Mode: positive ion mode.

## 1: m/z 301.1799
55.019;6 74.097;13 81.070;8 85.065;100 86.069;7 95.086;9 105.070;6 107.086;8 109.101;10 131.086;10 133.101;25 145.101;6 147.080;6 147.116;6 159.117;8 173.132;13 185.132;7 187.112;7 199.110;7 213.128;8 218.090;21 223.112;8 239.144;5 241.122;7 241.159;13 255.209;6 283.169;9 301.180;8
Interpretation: The ion is C19H25O3+. (p = 0.99). Eluted at 7.1 min.
Fragment ions: 55.019: C3H3O+; 81.070: C6H9+; 85.065: C5H9O+; 95.086: C7H11+; 105.070: C8H9+; 107.086: C8H11+; 109.101: C8H13+; 131.086: C10H11+; 145.101: C11H13+; 147.080: C10H11O+; 147.116: C11H15+; 159.117: C12H15+; 173.132: C13H17+; 185.132: C14H17+; 187.112: C13H15O+; 213.128: C15H17O+; 223.112: C16H15O+; 239.144: C17H19O+; 241.122: C16H17O2+; 241.159: C17H21O+; 301.180: precursor

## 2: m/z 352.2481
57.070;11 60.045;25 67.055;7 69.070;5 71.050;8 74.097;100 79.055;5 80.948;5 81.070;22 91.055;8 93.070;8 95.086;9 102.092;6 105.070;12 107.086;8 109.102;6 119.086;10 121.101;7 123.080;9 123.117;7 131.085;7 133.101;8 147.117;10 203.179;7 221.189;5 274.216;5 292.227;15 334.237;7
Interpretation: The ion is C20H34NO4+. (p = 1.00). Eluted at 6.8 min.
Fragment ions: 57.070: C4H9+; 60.045: C2H6NO+; 67.055: C5H7+; 69.070: C5H9+; 71.050: C4H7O+; 74.097: C4H12N+; 79.055: C6H7+; 81.070: C6H9+; 91.055: C7H7+; 93.070: C7H9+; 95.086: C7H11+; 102.092: C5H12NO+; 105.070: C8H9+; 107.086: C8H11+; 109.102: C8H13+; 119.086: C9H11+; 123.080: C8H11O+; 123.117: C9H15+; 131.085: C10H11+; 147.117: C11H15+; 274.216: C18H28NO+; 292.227: C18H30NO2+

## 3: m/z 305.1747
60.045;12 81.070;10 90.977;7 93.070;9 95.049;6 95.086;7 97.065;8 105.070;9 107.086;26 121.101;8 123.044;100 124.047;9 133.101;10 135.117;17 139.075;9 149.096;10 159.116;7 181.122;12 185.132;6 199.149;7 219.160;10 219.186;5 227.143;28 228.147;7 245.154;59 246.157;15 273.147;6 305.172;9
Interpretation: Ion C18H25O4+, likely [M+H]+ of C18H24O4; structure open. (p = 0.92). Eluted at 6.9 min.
Fragment ions: 81.070: C6H9+; 93.070: C7H9+; 95.049: C6H7O+; 95.086: C7H11+; 97.065: C6H9O+; 105.070: C8H9+; 107.086: C8H11+; 123.044: C7H7O2+; 135.117: C10H15+; 139.075: C8H11O2+; 149.096: C10H13O+; 181.122: C11H17O2+; 185.132: C14H17+; 199.149: C15H19+; 227.143: C16H19O+; 245.154: C16H21O2+; 305.172: precursor
Chance of each structure for C18H24O4 [M+H]+: COC(=O)C1(C)CCCC2(C)C3CCC(=O)C=C3C(=O)CC12 (in silico), p=15%; COC(=O)C12CCC3CC(=O)CCC3(C)C1CC=C(C)C2=O, p=6%; COC(=O)C1(C)CC(=O)C(C)=C1C=CC(C)=CCCC(C)=O, p=3%; COC(=O)C1(C)CCCC2(C)c3cc(O)c(O)cc3CCC12, p=3%; none of these, p=73%

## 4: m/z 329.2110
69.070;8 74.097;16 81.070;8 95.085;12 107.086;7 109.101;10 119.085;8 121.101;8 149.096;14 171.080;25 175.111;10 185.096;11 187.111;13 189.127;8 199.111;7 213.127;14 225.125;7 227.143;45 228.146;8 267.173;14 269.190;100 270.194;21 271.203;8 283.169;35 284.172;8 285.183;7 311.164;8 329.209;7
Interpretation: The ion is C21H29O3+. (p = 1.00). Eluted at 6.8 min.
Fragment ions: 69.070: C5H9+; 81.070: C6H9+; 95.085: C7H11+; 107.086: C8H11+; 109.101: C8H13+; 119.085: C9H11+; 149.096: C10H13O+; 171.080: C12H11O+; 175.111: C12H15O+; 185.096: C13H13O+; 187.111: C13H15O+; 189.127: C13H17O+; 227.143: C16H19O+; 269.190: C19H25O+; 283.169: C19H23O2+; 329.209: precursor

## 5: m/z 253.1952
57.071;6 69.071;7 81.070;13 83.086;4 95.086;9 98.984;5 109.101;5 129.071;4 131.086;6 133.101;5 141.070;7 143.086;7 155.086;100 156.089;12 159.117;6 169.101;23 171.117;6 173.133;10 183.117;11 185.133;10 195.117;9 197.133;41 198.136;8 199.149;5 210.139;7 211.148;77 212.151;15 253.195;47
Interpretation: The ion is C19H25+. (p = 1.00). Eluted at 7.2 min.
Fragment ions: 57.071: C4H9+; 69.071: C5H9+; 81.070: C6H9+; 83.086: C6H11+; 95.086: C7H11+; 109.101: C8H13+; 131.086: C10H11+; 141.070: C11H9+; 143.086: C11H11+; 155.086: C12H11+; 159.117: C12H15+; 169.101: C13H13+; 171.117: C13H15+; 173.133: C13H17+; 183.117: C14H15+; 185.133: C14H17+; 195.117: C15H15+; 197.133: C15H17+; 199.149: C15H19+; 211.148: C16H19+; 253.195: precursor

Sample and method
Source given for the study: environmental samples
Acquired on: Q Exactive HF
Study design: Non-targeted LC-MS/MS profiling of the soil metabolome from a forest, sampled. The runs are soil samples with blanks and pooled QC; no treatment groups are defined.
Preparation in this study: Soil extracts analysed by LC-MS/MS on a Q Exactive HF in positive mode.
Method: positive mode LC-MS/MS, Q Exactive HF
Material: forest soil
Setting: forest
Data set: Tuebingen Forest Soil Meta-Metabolome
